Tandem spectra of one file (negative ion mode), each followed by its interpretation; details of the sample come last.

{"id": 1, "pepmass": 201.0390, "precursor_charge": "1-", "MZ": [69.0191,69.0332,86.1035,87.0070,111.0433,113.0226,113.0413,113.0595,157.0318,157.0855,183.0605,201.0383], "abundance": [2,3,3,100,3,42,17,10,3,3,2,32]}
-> Tentative composition C8H9O6-. Elutes at 114 s. CE 30.
Fragment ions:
- 201.0383 = precursor
- 113.0595 = C6H9O2- (C2O4 lost)
- 113.0226 = C5H5O3- (C3H4O3 lost)
- 87.0070 = C3H3O3- (C5H6O3 lost)

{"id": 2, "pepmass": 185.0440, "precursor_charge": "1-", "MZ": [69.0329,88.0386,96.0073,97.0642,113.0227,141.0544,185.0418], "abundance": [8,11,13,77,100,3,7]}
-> Likely formula C8H10O5 ([M-H]-, ion C8H9O5-). Elutes at 119 s. CE 30.
Chance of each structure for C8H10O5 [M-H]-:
- 15% 3-(2,6-dioxooxan-3-yl)propanoic acid, O=C(O)CCC1CCC(=O)OC1=O
- 85% other
Fragment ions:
- 185.0418 = precursor
- 113.0227 = C5H5O3- (C3H4O2 lost)
- 97.0642 = C6H9O- (C2O4 lost)
- 69.0329 = C4H5O- (C4H4O4 lost)

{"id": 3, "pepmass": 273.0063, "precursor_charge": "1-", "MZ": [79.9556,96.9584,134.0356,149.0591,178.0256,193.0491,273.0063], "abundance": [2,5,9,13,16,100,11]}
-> Likely formula C10H10O7S ([M-H]-, ion C10H9O7S-). Likely class: Cinnamic acids and derivatives. Elutes at 119 s. CE 30.
Chance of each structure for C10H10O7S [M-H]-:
- 48% ferulic acid 4-sulfate, COc1cc(C=CC(=O)O)ccc1OS(=O)(=O)O
- 9% Isoferulic acid 3-sulfate, COc1ccc(C=CC(=O)O)cc1OS(=O)(=O)O
- 43% other
Fragment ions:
- 273.0063 = precursor
- 193.0491 = C10H9O4- (SO3 lost)
- 149.0591 = C9H9O2- (CO5S lost)
- 96.9584 = HO4S- (C10H8O3 lost)

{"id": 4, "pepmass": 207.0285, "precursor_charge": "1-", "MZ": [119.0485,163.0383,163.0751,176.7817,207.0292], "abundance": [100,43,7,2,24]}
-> Likely formula C10H8O5 ([M-H]-, ion C10H7O5-). Elutes at 120 s. CE 30.
Chance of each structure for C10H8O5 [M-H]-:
- 4% 5-[(E)-2-carboxyethenyl]-2-hydroxybenzoic acid, O=C(O)C=Cc1ccc(O)c(C(=O)O)c1
- 3% 4-(2-carboxyethenyl)-2-hydroxybenzoic acid, O=C(O)C=Cc1ccc(C(=O)O)c(O)c1
- 3% 2-(4-hydroxy-3-oxo-1H-2-benzofuran-1-yl)acetic acid, O=C(O)CC1OC(=O)c2c(O)cccc21
- 90% other
Fragment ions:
- 207.0292 = precursor
- 163.0383 = C9H7O3- (CO2 lost)
- 119.0485 = C8H7O- (C2O4 lost)

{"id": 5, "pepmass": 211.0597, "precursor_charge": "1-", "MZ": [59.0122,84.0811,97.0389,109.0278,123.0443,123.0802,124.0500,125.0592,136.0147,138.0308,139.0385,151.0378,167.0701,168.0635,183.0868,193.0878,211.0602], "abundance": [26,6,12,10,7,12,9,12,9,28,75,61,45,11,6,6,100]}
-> Ion formula C10H11O5-; adduct and structure open. Elutes at 120 s. CE 30.
Fragment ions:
- 211.0602 = precursor
- 167.0701 = C9H11O3- (CO2 lost)
- 151.0378 = C8H7O3- (C2H4O2 lost)
- 139.0385 = C7H7O3- (C3H4O2 lost)
- 125.0592 = C7H9O2- (C3H2O3 lost)
- 123.0802 = C8H11O- (C2O4 lost)
- 123.0443 = C7H7O2- (C3H4O3 lost)
- 109.0278 = C6H5O2- (C4H6O3 lost)
- 59.0122 = C2H3O2- (C8H8O3 lost)

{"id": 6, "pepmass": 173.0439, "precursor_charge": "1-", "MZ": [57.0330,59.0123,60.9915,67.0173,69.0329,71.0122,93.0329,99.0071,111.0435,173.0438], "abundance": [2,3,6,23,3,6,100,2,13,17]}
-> Formula C7H10O5, ion [M-H]-. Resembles shikimic acid (O=C(O)C1=CC(O)C(O)C(O)C1) but not peak for peak; possibly an isomer. (Organic oxygen compounds / Organooxygen compounds). Elutes at 121 s. CE 30.
Fragment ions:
- 173.0438 = precursor
- 111.0435 = C6H7O2- (CH2O3 lost)
- 99.0071 = C4H3O3- (C3H6O2 lost)
- 93.0329 = C6H5O- (CH4O4 lost)
- 71.0122 = C3H3O2- (C4H6O3 lost)
- 69.0329 = C4H5O- (C3H4O4 lost)
- 59.0123 = C2H3O2- (C5H6O3 lost)
- 57.0330 = C3H5O- (C4H4O4 lost)

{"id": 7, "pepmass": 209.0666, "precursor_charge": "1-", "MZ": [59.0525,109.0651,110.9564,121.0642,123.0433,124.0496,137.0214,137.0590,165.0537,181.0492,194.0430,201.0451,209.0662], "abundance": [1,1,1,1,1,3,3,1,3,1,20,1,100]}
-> Ion formula C8H9N4O3-; adduct and structure open. Likely class: Imidazopyrimidines. Elutes at 121 s. CE 30.
Fragment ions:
- 209.0662 = precursor
- 124.0496 = C5H6N3O- (C3H3NO2 lost)

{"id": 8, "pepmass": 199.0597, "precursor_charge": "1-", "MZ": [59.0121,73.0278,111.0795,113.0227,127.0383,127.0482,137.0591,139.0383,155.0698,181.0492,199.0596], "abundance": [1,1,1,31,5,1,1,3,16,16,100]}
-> Likely formula C9H12O5 ([M-H]-, ion C9H11O5-). Elutes at 121 s. CE 30.
Fragment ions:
- 199.0596 = precursor
- 181.0492 = C9H9O4- (H2O lost)
- 155.0698 = C8H11O3- (CO2 lost)
- 139.0383 = C7H7O3- (C2H4O2 lost)
- 137.0591 = C8H9O2- (CH2O3 lost)
- 127.0383 = C6H7O3- (C3H4O2 lost)
- 113.0227 = C5H5O3- (C4H6O2 lost)

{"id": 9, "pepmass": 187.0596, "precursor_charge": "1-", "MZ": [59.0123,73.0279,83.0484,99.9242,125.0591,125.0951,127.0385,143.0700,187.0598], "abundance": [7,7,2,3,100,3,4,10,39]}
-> Likely formula C8H12O5 ([M-H]-, ion C8H11O5-). Elutes at 122 s. CE 30.
Fragment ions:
- 187.0598 = precursor
- 143.0700 = C7H11O3- (CO2 lost)
- 125.0591 = C7H9O2- (CH2O3 lost)
- 73.0279 = C3H5O2- (C5H6O3 lost)
- 59.0123 = C2H3O2- (C6H8O3 lost)

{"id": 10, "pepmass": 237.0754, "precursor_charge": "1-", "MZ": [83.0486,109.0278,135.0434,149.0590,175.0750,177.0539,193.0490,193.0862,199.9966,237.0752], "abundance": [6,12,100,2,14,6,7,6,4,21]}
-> Likely formula C12H14O5 ([M-H]-, ion C12H13O5-). Elutes at 123 s. CE 30.
Fragment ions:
- 237.0752 = precursor
- 193.0862 = C11H13O3- (CO2 lost)
- 193.0490 = C10H9O4- (C2H4O lost)
- 177.0539 = C10H9O3- (C2H4O2 lost)
- 175.0750 = C11H11O2- (CH2O3 lost)
- 135.0434 = C8H7O2- (C4H6O3 lost)
- 109.0278 = C6H5O2- (C6H8O3 lost)
- 83.0486 = C5H7O- (C7H6O4 lost)

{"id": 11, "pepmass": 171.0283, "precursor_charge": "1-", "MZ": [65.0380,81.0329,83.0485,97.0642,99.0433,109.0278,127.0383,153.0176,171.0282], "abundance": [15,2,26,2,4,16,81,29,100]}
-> Likely formula C7H8O5 ([M-H]-, ion C7H7O5-). Elutes at 127 s. CE 30.
Chance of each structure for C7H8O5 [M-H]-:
- 7% 3,4,5-trihydroxycyclohexa-1,3-diene-1-carboxylic acid, O=C(O)C1=CC(O)=C(O)C(O)C1
- 7% 3,4-dihydroxy-5-oxocyclohex-3-ene-1-carboxylic acid, O=C1CC(C(=O)O)CC(O)=C1O
- 5% 3-dehydroshikimate, O=C(O)C1=CC(=O)C(O)C(O)C1
- 81% other
Fragment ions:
- 171.0282 = precursor
- 153.0176 = C7H5O4- (H2O lost)
- 127.0383 = C6H7O3- (CO2 lost)
- 109.0278 = C6H5O2- (CH2O3 lost)
- 99.0433 = C5H7O2- (C2O3 lost)
- 83.0485 = C5H7O- (C2O4 lost)
- 65.0380 = C5H5- (C2H2O5 lost)

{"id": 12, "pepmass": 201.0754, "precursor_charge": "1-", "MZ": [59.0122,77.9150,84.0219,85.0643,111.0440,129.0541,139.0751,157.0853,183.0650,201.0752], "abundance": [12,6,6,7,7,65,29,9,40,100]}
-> Likely formula C9H14O5 ([M-H]-, ion C9H13O5-). Elutes at 130 s. CE 30.
Chance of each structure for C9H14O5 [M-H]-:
- 26% 5-oxononanedioic acid, O=C(O)CCCC(=O)CCCC(=O)O
- 6% 3-ethyl-3-formylhexanedioic acid, CCC(C=O)(CCC(=O)O)CC(=O)O
- 4% 4-acetylheptanedioic acid, CC(=O)C(CCC(=O)O)CCC(=O)O
- 4% 2-(3-oxobutyl)pentanedioic acid, CC(=O)CCC(CCC(=O)O)C(=O)O
- 60% other
Fragment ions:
- 201.0752 = precursor
- 183.0650 = C9H11O4- (H2O lost)
- 157.0853 = C8H13O3- (CO2 lost)
- 139.0751 = C8H11O2- (CH2O3 lost)
- 129.0541 = C6H9O3- (C3H4O2 lost)
- 111.0440 = C6H7O2- (C3H6O3 lost)
- 85.0643 = C5H9O- (C4H4O4 lost)
- 59.0122 = C2H3O2- (C7H10O3 lost)

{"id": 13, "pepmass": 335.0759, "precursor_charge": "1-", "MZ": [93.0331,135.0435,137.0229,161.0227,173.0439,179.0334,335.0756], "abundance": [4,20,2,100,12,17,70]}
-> Tentative composition C16H15O8-. Likely class: Cinnamic acids and derivatives. Elutes at 132 s. CE 30.
Fragment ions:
- 335.0756 = precursor
- 179.0334 = C9H7O4- (C7H8O4 lost)
- 173.0439 = C7H9O5- (C9H6O3 lost)
- 161.0227 = C9H5O3- (C7H10O5 lost)
- 135.0435 = C8H7O2-
- 93.0331 = C6H5O-

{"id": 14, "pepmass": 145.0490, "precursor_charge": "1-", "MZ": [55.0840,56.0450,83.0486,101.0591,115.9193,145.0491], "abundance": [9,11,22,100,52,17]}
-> Ion formula C6H9O4-; adduct and structure open. Likely class: Fatty Acyls. Elutes at 135 s. CE 30.
Fragment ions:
- 145.0491 = precursor
- 101.0591 = C5H9O2- (CO2 lost)
- 83.0486 = C5H7O- (CH2O3 lost)

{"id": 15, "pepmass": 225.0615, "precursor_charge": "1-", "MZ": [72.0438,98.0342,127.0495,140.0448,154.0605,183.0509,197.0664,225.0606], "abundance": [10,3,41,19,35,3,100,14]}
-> Ion formula C8H9N4O4-; adduct and structure open. Likely class: Organonitrogen compounds. Elutes at 138 s. CE 30.
Fragment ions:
- 225.0606 = precursor
- 197.0664 = C7H9N4O3- (CO lost)
- 154.0605 = C6H8N3O2- (C2HNO2 lost)
- 140.0448 = C5H6N3O2- (C3H3NO2 lost)
- 127.0495 = C5H7N2O2- (C3H2N2O2 lost)
- 72.0438 = C3H6NO- (C5H3N3O3 lost)

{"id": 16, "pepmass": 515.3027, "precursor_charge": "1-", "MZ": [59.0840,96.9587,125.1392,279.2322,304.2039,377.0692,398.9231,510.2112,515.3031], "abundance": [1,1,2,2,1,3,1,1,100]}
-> No confident match or formula. Elutes at 142 s. CE 30.

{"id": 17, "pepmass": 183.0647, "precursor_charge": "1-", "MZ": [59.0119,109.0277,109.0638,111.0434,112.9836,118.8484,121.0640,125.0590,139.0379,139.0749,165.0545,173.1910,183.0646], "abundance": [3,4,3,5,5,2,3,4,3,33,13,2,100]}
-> Ion formula C9H11O4-; adduct and structure open. Elutes at 144 s. CE 30.
Fragment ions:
- 183.0646 = precursor
- 165.0545 = C9H9O3- (H2O lost)
- 139.0749 = C8H11O2- (CO2 lost)
- 139.0379 = C7H7O3- (C2H4O lost)
- 125.0590 = C7H9O2- (C2H2O2 lost)
- 121.0640 = C8H9O- (CH2O3 lost)
- 111.0434 = C6H7O2- (C3H4O2 lost)
- 109.0638 = C7H9O- (C2H2O3 lost)
- 109.0277 = C6H5O2- (C3H6O2 lost)
- 59.0119 = C2H3O2- (C7H8O2 lost)

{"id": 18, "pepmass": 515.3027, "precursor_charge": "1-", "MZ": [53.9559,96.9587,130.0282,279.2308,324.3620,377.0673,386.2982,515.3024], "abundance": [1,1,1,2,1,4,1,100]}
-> Unknown. Elutes at 145 s. CE 30.

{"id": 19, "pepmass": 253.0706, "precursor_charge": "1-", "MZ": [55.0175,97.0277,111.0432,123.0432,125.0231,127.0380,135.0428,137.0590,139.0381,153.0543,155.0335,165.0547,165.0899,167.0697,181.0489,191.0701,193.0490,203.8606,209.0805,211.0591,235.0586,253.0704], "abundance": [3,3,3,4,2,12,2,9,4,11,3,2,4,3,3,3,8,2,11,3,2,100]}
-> Ion formula C12H13O6-; adduct and structure open. Elutes at 147 s. CE 30.
Fragment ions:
- 253.0704 = precursor
- 235.0586 = C12H11O5- (H2O lost)
- 211.0591 = C10H11O5- (C2H2O lost)
- 209.0805 = C11H13O4- (CO2 lost)
- 193.0490 = C10H9O4- (C2H4O2 lost)
- 191.0701 = C11H11O3- (CH2O3 lost)
- 181.0489 = C9H9O4- (C3H4O2 lost)
- 167.0697 = C9H11O3- (C3H2O3 lost)
- 165.0899 = C10H13O2- (C2O4 lost)
- 165.0547 = C9H9O3- (C3H4O3 lost)
- 155.0335 = C7H7O4- (C5H6O2 lost)
- 153.0543 = C8H9O3- (C4H4O3 lost)
- 139.0381 = C7H7O3- (C5H6O3 lost)
- 137.0590 = C8H9O2- (C4H4O4 lost)
- 135.0428 = C8H7O2- (C4H6O4 lost)
- 127.0380 = C6H7O3- (C6H6O3 lost)
- 125.0231 = C6H5O3- (C6H8O3 lost)
- 123.0432 = C7H7O2- (C5H6O4 lost)
- 111.0432 = C6H7O2- (C6H6O4 lost)
- 97.0277 = C5H5O2- (C7H8O4 lost)
- 55.0175 = C3H3O- (C9H10O5 lost)

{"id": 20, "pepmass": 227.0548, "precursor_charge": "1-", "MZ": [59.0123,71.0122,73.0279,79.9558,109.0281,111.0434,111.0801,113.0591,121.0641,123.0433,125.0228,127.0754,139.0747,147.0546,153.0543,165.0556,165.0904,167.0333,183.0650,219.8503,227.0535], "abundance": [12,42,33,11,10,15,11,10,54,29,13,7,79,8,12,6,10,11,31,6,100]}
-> Ion formula C10H11O6-; adduct and structure open. Elutes at 147 s. CE 30.
Fragment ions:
- 227.0535 = precursor
- 183.0650 = C9H11O4- (CO2 lost)
- 167.0333 = C8H7O4- (C2H4O2 lost)
- 153.0543 = C8H9O3- (C2H2O3 lost)
- 139.0747 = C8H11O2- (C2O4 lost)
- 127.0754 = C7H11O2- (C3O4 lost)
- 125.0228 = C6H5O3- (C4H6O3 lost)
- 123.0433 = C7H7O2- (C3H4O4 lost)
- 121.0641 = C8H9O- (C2H2O5 lost)
- 113.0591 = C6H9O2- (C4H2O4 lost)
- 111.0801 = C7H11O- (C3O5 lost)
- 111.0434 = C6H7O2- (C4H4O4 lost)
- 109.0281 = C6H5O2- (C4H6O4 lost)
- 73.0279 = C3H5O2- (C7H6O4 lost)
- 71.0122 = C3H3O2- (C7H8O4 lost)
- 59.0123 = C2H3O2- (C8H8O4 lost)

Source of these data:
Species: Homo sapiens
MS platform: Thermo Q Exactive Plus Orbitrap
Method: HILIC, negative mode
Time: time point 13
Material: jejunum lumen supernatant
Sample: factor: Time point 13
Project: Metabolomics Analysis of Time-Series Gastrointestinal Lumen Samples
